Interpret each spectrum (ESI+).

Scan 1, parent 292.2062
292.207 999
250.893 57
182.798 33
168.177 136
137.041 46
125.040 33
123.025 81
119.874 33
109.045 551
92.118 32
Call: Ion formula C18H27FNO+; adduct and structure open. tR 0.7 min.
Fragment ions: 109.045 C7H6F+; 123.025 C7H4FO+; 137.041 C8H6FO+; 292.207 C18H27FNO+ precursor

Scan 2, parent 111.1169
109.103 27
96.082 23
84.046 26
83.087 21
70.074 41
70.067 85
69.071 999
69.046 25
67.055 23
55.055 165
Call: Ion formula C8H15+; adduct and structure open. tR 3.3 min.
Fragment ions: 55.055 C4H7+ (loss of C4H8); 69.071 C5H9+ (loss of C3H6)

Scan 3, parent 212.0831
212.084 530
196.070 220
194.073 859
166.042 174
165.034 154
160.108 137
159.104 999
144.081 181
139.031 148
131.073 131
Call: C11H15ClNO+; most likely C11H14ClNO as [M+H]+. No structure assigned. tR 3.8 min.
Fragment ions: 139.031 C8H8Cl+ (loss of C3H7NO); 144.081 C10H10N+ (loss of CH5ClO); 166.042 C9H9ClN+ (loss of C2H6O); 194.073 C11H13ClN+ (loss of H2O); 212.084 C11H15ClNO+ precursor

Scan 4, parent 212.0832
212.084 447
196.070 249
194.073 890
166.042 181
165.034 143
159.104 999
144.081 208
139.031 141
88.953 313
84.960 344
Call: C11H15ClNO+; most likely C11H14ClNO as [M+H]+. No structure assigned. tR 4.5 min.
Fragment ions: 139.031 C8H8Cl+ (loss of C3H7NO); 144.081 C10H10N+ (loss of CH5ClO); 166.042 C9H9ClN+ (loss of C2H6O); 194.073 C11H13ClN+ (loss of H2O); 212.084 C11H15ClNO+ precursor

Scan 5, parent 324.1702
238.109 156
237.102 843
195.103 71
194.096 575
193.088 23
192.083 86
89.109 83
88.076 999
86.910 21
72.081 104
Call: C19H22N3O2+; most likely C19H21N3O2 as [M+H]+. No structure assigned. tR 7.6 min.
Fragment ions: 72.081 C4H10N+; 88.076 C4H10NO+; 89.109 C4H13N2+; 192.083 C14H10N+; 194.096 C14H12N+; 237.102 C15H13N2O+ (loss of C4H9NO)

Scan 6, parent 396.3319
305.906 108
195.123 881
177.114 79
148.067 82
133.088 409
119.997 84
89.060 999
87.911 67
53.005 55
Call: C20H46NO6+; most likely C20H42O6 as [M+NH4]+. No structure assigned. tR 11.2 min.
Fragment ions: 89.060 C4H9O2+; 133.088 C6H13O3+; 177.114 C8H17O4+; 195.123 C8H19O5+
Possible structures for C20H42O6 [M+NH4]+ (probability): OCCCCCCCCCCCCOCCOCCOCCOCCO 0.11; CCCCCCCCCCCC(O)OCCOCCOCCOCCO (in silico) 0.03; something else 0.86

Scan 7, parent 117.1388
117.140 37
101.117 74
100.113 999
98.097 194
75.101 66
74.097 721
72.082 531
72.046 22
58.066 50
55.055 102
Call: C6H17N2+; most likely C6H16N2 as [M+H]+. No structure assigned. tR 11.5 min.
Fragment ions: 55.055 C4H7+ (loss of C2H10N2); 58.066 C3H8N+ (loss of C3H9N); 72.082 C4H10N+ (loss of C2H7N); 74.097 C4H12N+ (loss of C2H5N); 100.113 C6H14N+ (loss of NH3); 117.140 C6H17N2+ precursor
Possible structures for C6H16N2 [M+H]+ (probability): N',N'-diethylethane-1,2-diamine, CCN(CC)CCN 0.13; something else 0.87

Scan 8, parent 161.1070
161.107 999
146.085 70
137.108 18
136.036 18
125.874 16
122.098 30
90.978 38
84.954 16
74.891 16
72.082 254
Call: Best ion formula, uncertain: C10H13N2+. tR 11.6 min.
Fragment ions: 72.082 C4H10N+ (loss of C6H3N); 122.098 C8H12N+ (loss of C2HN); 161.107 C10H13N2+ precursor

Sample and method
Study organism: Law enforcement seizures, Powder
Preparation in this study: Powders dissolved in methanol (1 mg/mL), diluted 1000-fold (about 1 mg/L). LC-HRMS in positive mode on Q Exactive (data-dependent acquisition) and Xevo G2-S QTOF (data-independent acquisition).
Material: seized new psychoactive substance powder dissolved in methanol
Extract: methanol
Project: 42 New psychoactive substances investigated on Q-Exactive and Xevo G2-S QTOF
